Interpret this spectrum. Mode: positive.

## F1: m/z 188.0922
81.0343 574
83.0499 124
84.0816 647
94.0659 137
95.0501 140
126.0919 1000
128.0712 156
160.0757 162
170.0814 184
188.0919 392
Composition C8H14NO4+; not identified further. Observed at 4.3 min.
Annotated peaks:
  m/z 81.0343 C5H5O+
  m/z 83.0499 C5H7O+
  m/z 84.0816 C5H10N+
  m/z 94.0659 C6H8N+ loss of C2H6O4
  m/z 95.0501 C6H7O+ loss of C2H7NO3
  m/z 126.0919 C7H12NO+ loss of CH2O3
  m/z 128.0712 C6H10NO2+ loss of C2H4O2
  m/z 170.0814 C8H12NO3+ loss of H2O
  m/z 188.0919 C8H14NO4+ (precursor)

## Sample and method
Organism: Cyrtopodium glutiniferum
Acquired on: Q Exactive Plus
Preparation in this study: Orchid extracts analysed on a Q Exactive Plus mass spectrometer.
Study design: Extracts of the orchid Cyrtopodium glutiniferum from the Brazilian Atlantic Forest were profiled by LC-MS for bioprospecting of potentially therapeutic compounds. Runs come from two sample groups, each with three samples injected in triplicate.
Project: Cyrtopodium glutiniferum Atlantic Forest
